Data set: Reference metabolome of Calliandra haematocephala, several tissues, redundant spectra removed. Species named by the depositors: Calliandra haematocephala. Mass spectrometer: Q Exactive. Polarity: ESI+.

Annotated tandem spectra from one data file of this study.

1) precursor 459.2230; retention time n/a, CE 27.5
[67.055,0.083] <C5H7+>,
[69.034,0.104] <C4H5O+>,
[71.050,0.631] <C4H7O+>,
[79.055,0.084] <C6H7+>,
[81.034,0.083] <C5H5O+>,
[81.071,0.145] <C6H9+>,
[85.029,0.175] <C4H5O2+>,
[87.008,0.097] <C3H3O3+>,
[95.086,0.091] <C7H11+>,
[97.029,0.090] <C5H5O2+>,
[105.019,0.070] <C3H5O4+>,
[105.070,0.077] <C8H9+>,
[107.086,0.078] <C8H11+>,
[121.102,0.373] <C9H13+>,
[123.117,0.346] <C9H15+>,
[127.039,0.127] <C6H7O3+>,
[139.039,0.091] <C7H7O3+>,
[151.076,0.213] <C9H11O2+>,
[165.128,0.071] <C11H17O+>,
[191.107,0.081] <C12H15O2+>,
[193.159,1.000] <C13H21O+>,
[211.169,0.166] <C13H23O2+>
Result: Ion formula C22H35O10+; adduct and structure open.

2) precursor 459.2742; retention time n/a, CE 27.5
[55.055,0.165] <C4H7+>,
[67.055,0.204] <C5H7+>,
[79.055,0.181] <C6H7+>,
[81.034,0.169] <C5H5O+>,
[81.071,0.212] <C6H9+>,
[91.055,0.204] <C7H7+>,
[93.071,0.165] <C7H9+>,
[105.070,0.150] <C8H9+>,
[129.070,0.209] <C10H9+>,
[131.086,0.172] <C10H11+>,
[139.039,0.228] <C7H7O3+>,
[141.070,0.162] <C11H9+>,
[143.086,0.156] <C11H11+>,
[155.086,0.300] <C12H11+>,
[157.101,0.152] <C12H13+>,
[167.086,0.174] <C13H11+>,
[169.101,0.202] <C13H13+>,
[349.216,0.211] <C24H29O2+>,
[367.227,0.394] <C24H31O3+ loss of C3H8O3>,
[385.238,0.145] <C24H33O4+ loss of C3H6O2>,
[441.264,1.000] <C27H37O5+ loss of H2O>,
[459.274,0.620] <precursor>
Result: Ion formula C27H39O6+; adduct and structure open.

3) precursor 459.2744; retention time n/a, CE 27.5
[55.055,0.603] <C4H7+>,
[67.055,0.699] <C5H7+>,
[79.055,0.638] <C6H7+>,
[81.071,0.454] <C6H9+>,
[83.086,0.308] <C6H11+>,
[91.055,0.564] <C7H7+>,
[93.071,0.343] <C7H9+>,
[97.102,0.474] <C7H13+>,
[105.070,0.445] <C8H9+>,
[117.070,0.585] <C9H9+>,
[119.086,0.281] <C9H11+>,
[125.096,0.427] <C8H13O+>,
[129.070,0.388] <C10H9+>,
[131.086,0.450] <C10H11+>,
[139.039,0.439] <C7H7O3+>,
[143.086,0.271] <C11H11+>,
[189.112,0.310] <C9H17O4+>,
[215.143,1.000] <C15H19O+>,
[227.128,0.334] <C12H19O4+>,
[367.227,0.385] <C24H31O3+ loss of C3H8O3>,
[441.264,0.641] <C27H37O5+ loss of H2O>,
[459.274,0.955] <precursor>
Result: Ion formula C27H39O6+; adduct and structure open.

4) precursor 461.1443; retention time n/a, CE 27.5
[107.050,1.000] <C7H7O+>,
[205.050,0.176] <C11H9O4+>,
[217.049,0.041] <C12H9O4+>,
[231.066,0.058] <C13H11O4+>,
[235.060,0.139] <C12H11O5+>,
[311.092,0.403] <C18H15O5+>,
[341.102,0.342] <C19H17O6+>,
[365.102,0.227] <C21H17O6+ loss of C2H8O4>,
[377.103,0.049] <C22H17O6+ loss of CH8O4>,
[389.102,0.062] <C23H17O6+ loss of H8O4>,
[395.112,0.123] <C22H19O7+ loss of CH6O3>,
[407.113,0.096] <C23H19O7+ loss of 3 H2O>,
[425.123,0.099] <C23H21O8+ loss of 2 H2O>,
[443.133,0.063] <C23H23O9+ loss of H2O>
Result: C23H25O10+; most likely C23H24O10 as [M+H]+. No structure assigned.

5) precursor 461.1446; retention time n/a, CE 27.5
[107.050,0.952] <C7H7O+>,
[193.050,0.454] <C10H9O4+>,
[299.091,1.000] <C17H15O5+>
Result: C23H25O10+; most likely C23H24O10 as [M+H]+. No structure assigned.
Structure candidates for C23H24O10 [M+H]+, most likely first: O=C1C=C(c2ccc(O)cc2OC2OC(CO)C(O)C(O)C2O)C(Cc2ccc(O)cc2)O1 0.05; O=c1cc(CCc2ccc(O)cc2)oc2c(OC3OC(CO)C(O)C(O)C3O)ccc(O)c12 (in silico) 0.05; O=c1cc(CCc2ccc(O)cc2)oc2cc(OC3OC(CO)C(O)C(O)C3O)cc(O)c12 0.03; none of these 0.87

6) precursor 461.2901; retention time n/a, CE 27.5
[55.055,0.316] <C4H7+>,
[67.055,0.847] <C5H7+>,
[69.071,0.212] <C5H9+>,
[79.055,1.000] <C6H7+>,
[81.034,0.185] <C5H5O+>,
[81.071,0.706] <C6H9+>,
[83.050,0.156] <C5H7O+>,
[91.055,0.708] <C7H7+>,
[93.071,0.879] <C7H9+>,
[95.050,0.219] <C6H7O+>,
[95.086,0.340] <C7H11+>,
[105.070,0.408] <C8H9+>,
[107.086,0.410] <C8H11+>,
[109.102,0.152] <C8H13+>,
[117.070,0.160] <C9H9+>,
[119.086,0.247] <C9H11+>,
[135.117,0.387] <C10H15+>,
[145.101,0.201] <C11H13+>,
[147.117,0.266] <C11H15+>,
[171.117,0.214] <C13H15+>,
[207.138,0.259] <C13H19O2+>,
[461.289,0.611] <precursor>
Result: Ion formula C27H41O6+; adduct and structure open.

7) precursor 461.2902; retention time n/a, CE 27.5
[55.055,0.362] <C4H7+>,
[67.055,0.844] <C5H7+>,
[69.071,0.339] <C5H9+>,
[79.055,0.634] <C6H7+>,
[81.071,0.693] <C6H9+>,
[91.055,0.676] <C7H7+>,
[93.071,0.662] <C7H9+>,
[95.086,0.460] <C7H11+>,
[105.070,0.543] <C8H9+>,
[107.086,0.322] <C8H11+>,
[117.070,0.521] <C9H9+>,
[119.086,0.348] <C9H11+>,
[129.070,0.479] <C10H9+>,
[131.086,0.554] <C10H11+>,
[143.086,0.455] <C11H11+>,
[145.101,0.286] <C11H13+>,
[155.086,0.284] <C12H11+>,
[351.233,0.352] <C24H31O2+>,
[369.243,0.437] <C24H33O3+ loss of C3H8O3>,
[387.254,0.252] <C24H35O4+ loss of C3H6O2>,
[443.280,0.622] <C27H39O5+ loss of H2O>,
[461.290,1.000] <precursor>
Result: Ion formula C27H41O6+; adduct and structure open.

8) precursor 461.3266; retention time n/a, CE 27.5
[55.055,0.096] <C4H7+>,
[67.055,0.145] <C5H7+>,
[69.034,0.089] <C4H5O+>,
[69.071,0.260] <C5H9+>,
[81.071,0.252] <C6H9+>,
[85.066,0.097] <C5H9O+>,
[91.055,0.111] <C7H7+>,
[93.071,0.128] <C7H9+>,
[95.086,0.192] <C7H11+>,
[105.070,0.096] <C8H9+>,
[107.086,0.110] <C8H11+>,
[109.102,0.154] <C8H13+>,
[121.101,0.118] <C9H13+>,
[123.081,0.101] <C8H11O+>,
[125.096,0.117] <C8H13O+>,
[151.076,1.000] <C9H11O2+>,
[165.091,0.196] <C10H13O2+>,
[177.091,0.778] <C11H13O2+>,
[191.107,0.535] <C12H15O2+>,
[203.107,0.097] <C13H15O2+>,
[205.122,0.329] <C13H17O2+>,
[221.117,0.091] <C13H17O3+>
Result: Ion formula C28H45O5+; adduct and structure open.

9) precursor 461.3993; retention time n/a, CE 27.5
[55.055,0.289] <C4H7+>,
[57.071,0.567] <C4H9+>,
[69.071,0.475] <C5H9+>,
[71.086,0.338] <C5H11+>,
[81.071,0.295] <C6H9+>,
[83.086,0.281] <C6H11+>,
[91.055,0.234] <C7H7+>,
[93.070,0.208] <C7H9+>,
[95.086,0.292] <C7H11+>,
[107.086,0.258] <C8H11+>,
[109.101,0.234] <C8H13+>,
[119.086,0.280] <C9H11+>,
[121.101,0.200] <C9H13+>,
[131.086,0.674] <C10H11+>,
[133.101,0.250] <C10H13+>,
[135.081,0.204] <C9H11O+>,
[137.096,0.540] <C9H13O+>,
[149.096,0.548] <C10H13O+>,
[165.092,0.381] <C10H13O2+>,
[177.091,1.000] <C11H13O2+>,
[191.143,0.184] <C13H19O+>,
[429.373,0.638] <C29H49O2+ loss of CH4O>
Result: Ion formula C30H53O3+; adduct and structure open.
Structure candidates for C30H52O3 [M+H]+, most likely first: COC12OC(C)(CCCC(C)CCCC(C)CCCC(C)C)CCC1=C(C)C(=O)C(C)=C2C 0.11; COC1Cc2c(C)c(O)c(C)c(C)c2OC1(C)CCCC(C)CCCC(C)CCCC(C)C 0.07; COCc1c(C)c(C)c(O)c2c1OC(C)(CCCC(C)CCCC(C)CCCC(C)C)CC2 0.04; COCc1c(C)c2c(c(C)c1O)CCC(C)(CCCC(C)CCCC(C)CCCC(C)C)O2 0.03; C=C1C(C)=C(C)C2(C(C)=O)OC(C)(CCCC(C)CCCC(C)CCCC(C)C)CCC12O 0.03; none of these 0.72

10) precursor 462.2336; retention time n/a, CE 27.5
[55.055,0.065] <C4H7+>,
[67.055,0.087] <C5H7+>,
[69.071,0.418] <C5H9+>,
[79.055,0.053] <C6H7+>,
[81.071,0.176] <C6H9+>,
[85.029,0.041] <C4H5O2+>,
[93.070,0.087] <C7H9+>,
[95.086,0.507] <C7H11+>,
[105.070,0.110] <C8H9+>,
[107.086,0.098] <C8H11+>,
[109.102,0.075] <C8H13+>,
[119.086,0.178] <C9H11+>,
[121.101,0.185] <C9H13+>,
[133.101,0.045] <C10H13+>,
[151.075,0.061] <C9H11O2+>,
[161.133,0.392] <C12H17+>,
[179.143,1.000] <C12H19O+>
Result: C21H36NO10+; most likely C21H32O10 as [M+NH4]+. No structure assigned.

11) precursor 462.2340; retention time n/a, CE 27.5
[55.055,0.048] <C4H7+>,
[67.055,0.092] <C5H7+>,
[69.071,0.419] <C5H9+>,
[79.055,0.068] <C6H7+>,
[81.071,0.193] <C6H9+>,
[85.029,0.044] <C4H5O2+>,
[91.055,0.041] <C7H7+>,
[93.071,0.107] <C7H9+>,
[95.086,0.486] <C7H11+>,
[105.070,0.097] <C8H9+>,
[107.086,0.080] <C8H11+>,
[109.102,0.081] <C8H13+>,
[119.086,0.208] <C9H11+>,
[121.102,0.215] <C9H13+>,
[125.097,0.050] <C8H13O+>,
[133.102,0.040] <C10H13+>,
[151.076,0.073] <C9H11O2+>,
[161.133,0.355] <C12H17+>,
[165.092,0.088] <C10H13O2+>,
[179.143,1.000] <C12H19O+>
Result: C21H36NO10+; most likely C21H32O10 as [M+NH4]+. No structure assigned.

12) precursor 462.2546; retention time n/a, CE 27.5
[85.029,0.062] <C4H5O2+>,
[89.060,1.000] <C4H9O2+>,
[121.065,0.221] <C8H9O+>,
[133.086,0.446] <C6H13O3+>,
[153.018,0.055] <C7H5O4+>,
[177.113,0.197] <C8H17O4+>,
[195.124,0.046] <C8H19O5+>,
[239.150,0.050] <C10H23O6+>,
[283.175,0.946] <C12H27O7+>,
[312.196,0.040]
Result: C18H40NO12+; most likely C18H36O12 as [M+NH4]+. No structure assigned.
Structure candidates for C18H36O12 [M+NH4]+, most likely first: OCCOCCOCCOCCOCCOCCOC1OC(CO)C(O)C(O)C1O (in silico) 0.20; none of these 0.80

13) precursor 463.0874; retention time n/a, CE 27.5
[153.018,0.151] <C7H5O4+>,
[219.029,0.082] <C11H7O5+>,
[285.039,0.051] <C15H9O6+>,
[289.034,0.042] <C14H9O7+>,
[302.043,0.047],
[313.034,0.252] <C16H9O7+>,
[317.029,0.045] <C15H9O8+>,
[321.040,0.050],
[329.029,0.212] <C16H9O8+>,
[330.037,0.090],
[341.029,0.047] <C17H9O8+>,
[345.024,0.069] <C16H9O9+>,
[359.040,1.000] <C17H11O9+>,
[367.045,0.056] <C19H11O8+ loss of C2H8O4>,
[385.055,0.051] <C19H13O9+ loss of C2H6O3>,
[401.052,0.070] <C19H13O10+ loss of C2H6O2>,
[409.056,0.451] <C21H13O9+ loss of 3 H2O>,
[427.066,0.155] <C21H15O10+ loss of 2 H2O>,
[463.087,0.127] <precursor>
Result: Ion formula C21H19O12+; adduct and structure open.

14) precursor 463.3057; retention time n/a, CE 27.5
[55.055,0.312] <C4H7+>,
[67.055,1.000] <C5H7+>,
[69.071,0.329] <C5H9+>,
[79.055,0.759] <C6H7+>,
[81.071,0.903] <C6H9+>,
[91.055,0.846] <C7H7+>,
[93.070,0.829] <C7H9+>,
[95.086,0.527] <C7H11+>,
[105.070,0.722] <C8H9+>,
[107.086,0.463] <C8H11+>,
[117.070,0.329] <C9H9+>,
[119.086,0.385] <C9H11+>,
[121.102,0.311] <C9H13+>,
[131.086,0.585] <C10H11+>,
[133.101,0.312] <C10H13+>,
[145.101,0.269] <C11H13+>,
[149.132,0.246] <C11H17+>,
[353.248,0.340] <C24H33O2+>,
[371.258,0.490] <C24H35O3+ loss of C3H8O3>,
[389.269,0.394] <C24H37O4+ loss of C3H6O2>,
[445.296,0.727] <C27H41O5+ loss of H2O>,
[463.307,0.560] <precursor>
Result: Ion formula C27H43O6+; adduct and structure open.

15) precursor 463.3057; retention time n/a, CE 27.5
[55.055,0.300] <C4H7+>,
[67.055,1.000] <C5H7+>,
[79.055,0.728] <C6H7+>,
[81.071,0.951] <C6H9+>,
[91.055,0.897] <C7H7+>,
[93.070,0.751] <C7H9+>,
[95.086,0.518] <C7H11+>,
[105.070,0.837] <C8H9+>,
[107.086,0.388] <C8H11+>,
[117.070,0.449] <C9H9+>,
[119.086,0.527] <C9H11+>,
[121.102,0.277] <C9H13+>,
[129.070,0.300] <C10H9+>,
[131.086,0.654] <C10H11+>,
[133.101,0.330] <C10H13+>,
[143.086,0.286] <C11H11+>,
[145.101,0.340] <C11H13+>,
[353.248,0.499] <C24H33O2+>,
[371.258,0.604] <C24H35O3+ loss of C3H8O3>,
[389.269,0.543] <C24H37O4+ loss of C3H6O2>,
[445.296,0.678] <C27H41O5+ loss of H2O>,
[463.306,0.588] <precursor>
Result: Ion formula C27H43O6+; adduct and structure open.

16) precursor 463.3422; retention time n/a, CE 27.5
[55.055,0.044] <C4H7+>,
[67.055,0.083] <C5H7+>,
[69.071,0.054] <C5H9+>,
[81.071,0.103] <C6H9+>,
[93.071,0.060] <C7H9+>,
[95.086,0.137] <C7H11+>,
[105.070,0.066] <C8H9+>,
[107.086,0.046] <C8H11+>,
[109.101,0.054] <C8H13+>,
[111.045,0.046] <C6H7O2+>,
[119.086,0.047] <C9H11+>,
[123.081,0.121] <C8H11O+>,
[135.081,0.102] <C9H11O+>,
[145.101,0.058] <C11H13+>,
[151.076,0.961] <C9H11O2+>,
[163.112,0.066] <C11H15O+>,
[173.096,0.053] <C12H13O+>,
[176.084,0.066],
[177.091,0.261] <C11H13O2+>,
[191.107,1.000] <C12H15O2+>,
[205.123,0.430] <C13H17O2+>,
[445.335,0.060]
Result: Ion formula C28H47O5+; adduct and structure open.

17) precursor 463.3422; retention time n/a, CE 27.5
[67.055,0.052] <C5H7+>,
[69.071,0.089] <C5H9+>,
[81.071,0.055] <C6H9+>,
[95.086,0.103] <C7H11+>,
[123.081,0.117] <C8H11O+>,
[151.076,1.000] <C9H11O2+>,
[177.091,0.066] <C11H13O2+>,
[191.107,0.142] <C12H15O2+>,
[205.122,0.052] <C13H17O2+>
Result: Ion formula C28H47O5+; adduct and structure open.

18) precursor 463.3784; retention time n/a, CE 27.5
[55.055,0.169] <C4H7+>,
[57.071,0.341] <C4H9+>,
[69.071,0.266] <C5H9+>,
[71.086,0.290] <C5H11+>,
[81.071,0.217] <C6H9+>,
[83.086,0.167] <C6H11+>,
[85.102,0.145] <C6H13+>,
[95.086,0.173] <C7H11+>,
[97.102,0.114] <C7H13+>,
[105.070,0.096] <C8H9+>,
[109.065,0.145] <C7H9O+>,
[123.081,0.117] <C8H11O+>,
[125.060,0.152] <C7H9O2+>,
[127.076,0.436] <C7H11O2+>,
[139.075,1.000] <C8H11O2+>,
[151.075,0.110] <C9H11O2+>,
[177.091,0.171] <C11H13O2+>,
[319.299,0.147] <C22H39O+>,
[347.331,0.122] <C24H43O+>,
[417.373,0.204] <C28H49O2+ loss of CH2O2>,
[445.368,0.571] <C29H49O3+ loss of H2O>,
[463.379,0.385] <precursor>
Result: Ion formula C29H51O4+; adduct and structure open.

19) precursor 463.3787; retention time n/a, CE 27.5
[55.055,0.115] <C4H7+>,
[57.071,0.346] <C4H9+>,
[69.071,0.242] <C5H9+>,
[71.086,0.202] <C5H11+>,
[81.071,0.185] <C6H9+>,
[83.086,0.155] <C6H11+>,
[85.102,0.138] <C6H13+>,
[95.086,0.139] <C7H11+>,
[97.102,0.096] <C7H13+>,
[109.065,0.111] <C7H9O+>,
[109.102,0.082] <C8H13+>,
[123.081,0.101] <C8H11O+>,
[125.060,0.130] <C7H9O2+>,
[127.076,0.399] <C7H11O2+>,
[139.076,1.000] <C8H11O2+>,
[151.076,0.069] <C9H11O2+>,
[177.091,0.134] <C11H13O2+>,
[319.300,0.104] <C22H39O+>,
[347.331,0.156] <C24H43O+>,
[417.373,0.171] <C28H49O2+ loss of CH2O2>,
[445.368,0.360] <C29H49O3+ loss of H2O>,
[463.378,0.280] <precursor>
Result: Ion formula C29H51O4+; adduct and structure open.

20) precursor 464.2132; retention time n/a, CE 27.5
[55.055,0.082] <C4H7+>,
[57.071,0.054] <C4H9+>,
[67.055,0.058] <C5H7+>,
[69.071,0.045] <C5H9+>,
[81.071,0.062] <C6H9+>,
[83.050,0.046] <C5H7O+>,
[85.029,0.058] <C4H5O2+>,
[93.071,0.084] <C7H9+>,
[95.086,0.075] <C7H11+>,
[97.029,0.043] <C5H5O2+>,
[107.086,0.096] <C8H11+>,
[109.029,0.053] <C6H5O2+>,
[111.045,0.309] <C6H7O2+>,
[121.065,0.044] <C8H9O+>,
[125.060,0.145] <C7H9O2+>,
[127.039,0.060] <C6H7O3+>,
[135.080,0.060] <C9H11O+>,
[135.117,0.082] <C10H15+>,
[145.101,0.059] <C11H13+>,
[163.112,0.071] <C11H15O+>,
[181.122,1.000] <C11H17O2+>,
[199.133,0.083] <C11H19O3+>
Result: C20H34NO11+; most likely C20H30O11 as [M+NH4]+. No structure assigned.

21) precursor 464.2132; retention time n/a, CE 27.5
[55.055,0.068] <C4H7+>,
[67.055,0.042] <C5H7+>,
[69.034,0.060] <C4H5O+>,
[81.034,0.044] <C5H5O+>,
[81.071,0.092] <C6H9+>,
[93.070,0.072] <C7H9+>,
[95.086,0.091] <C7H11+>,
[107.086,0.080] <C8H11+>,
[109.102,0.050] <C8H13+>,
[111.045,0.311] <C6H7O2+>,
[121.065,0.054] <C8H9O+>,
[125.060,0.127] <C7H9O2+>,
[127.039,0.043] <C6H7O3+>,
[133.101,0.042] <C10H13+>,
[135.081,0.071] <C9H11O+>,
[135.117,0.102] <C10H15+>,
[145.101,0.087] <C11H13+>,
[151.076,0.106] <C9H11O2+>,
[163.112,0.072] <C11H15O+>,
[181.122,1.000] <C11H17O2+>,
[199.133,0.131] <C11H19O3+>
Result: C20H34NO11+; most likely C20H30O11 as [M+NH4]+. No structure assigned.

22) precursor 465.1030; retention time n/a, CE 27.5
[71.050,0.271] <C4H7O+>,
[85.029,0.271] <C4H5O2+>,
[129.055,0.052] <C6H9O3+>,
[153.019,0.078] <C7H5O4+>,
[273.040,0.041] <C14H9O6+>,
[303.050,0.169] <C15H11O7+>,
[319.045,1.000] <C15H11O8+>
Result: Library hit: Myricitrin; C21H20O12; [M+H]+; CC1OC(Oc2c(-c3cc(O)c(O)c(O)c3)oc3cc(O)cc(O)c3c2=O)C(O)C(O)C1O. Isomers are not excluded.

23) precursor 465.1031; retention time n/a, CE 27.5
[85.029,0.098] <C4H5O2+>,
[137.023,0.052] <C7H5O3+>,
[153.018,0.052] <C7H5O4+>,
[229.050,0.054] <C13H9O4+>,
[303.050,1.000] <C15H11O7+>
Result: Hyperoside, C21H20O12, [M+H]+, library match (level 2). SMILES OC1C(CO)OC(Oc2c(-c3ccc(O)c(O)c3)oc3cc(O)cc(O)c3c2=O)C(O)C1O Could also be Isoquercitroside (O=c1c(OC2OC(C(O)CO)C(O)C2O)c(-c2ccc(O)c(O)c2)oc2cc(O)cc(O)c12).

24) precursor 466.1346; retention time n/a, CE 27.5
[83.050,0.088] <C5H7O+>,
[153.018,0.799] <C7H5O4+>,
[155.049,0.151] <C11H7O+>,
[157.065,0.122] <C11H9O+>,
[173.060,0.091] <C11H9O2+>,
[183.044,0.438] <C12H7O2+>,
[185.060,0.080] <C12H9O2+>,
[189.055,0.100] <C11H9O3+>,
[201.055,0.342] <C12H9O3+>,
[211.039,0.456] <C13H7O3+>,
[217.050,0.110] <C12H9O4+>,
[229.050,1.000] <C13H9O4+>,
[230.057,0.085],
[231.066,0.086] <C13H11O4+>,
[245.045,0.112] <C13H9O5+>,
[247.060,0.074] <C13H11O5+>,
[257.045,0.116] <C14H9O5+>,
[274.071,0.073] <C14H12NO5+>,
[275.055,0.232] <C14H11O6+>,
[292.082,0.650] <C14H14NO6+>,
[448.124,0.170] <C21H22NO10+ loss of H2O>,
[466.136,0.187] <precursor>
Result: Ion formula C21H24NO11+; adduct and structure open.

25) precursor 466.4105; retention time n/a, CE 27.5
[55.055,0.049] <C4H7+>,
[57.071,0.959] <C4H9+>,
[59.050,0.781] <C3H7O+>,
[67.055,0.130] <C5H7+>,
[69.071,0.051] <C5H9+>,
[71.086,1.000] <C5H11+>,
[83.086,0.071] <C6H11+>,
[85.102,0.882] <C6H13+>,
[89.060,0.053],
[99.117,0.126] <C7H15+>,
[109.102,0.106] <C8H13+>,
[117.091,0.249] <C6H13O2+>,
[141.164,0.081] <C10H21+>,
[175.133,0.051] <C9H19O3+>,
[199.206,0.134] <C13H27O+>,
[257.247,0.165],
[449.381,0.044]
Result: C25H56NO6+; most likely C25H52O6 as [M+NH4]+. No structure assigned. Likely class: Organooxygen compounds.
Structure candidates for C25H52O6 [M+NH4]+, most likely first: CCCCCCCCCCOC(C)COC(C)COC(C)COC(C)COC(C)CO 0.17; CCCCCCCCCCOCC(C)OCC(C)OCC(C)OCC(C)OCC(C)O (in silico) 0.16; none of these 0.67
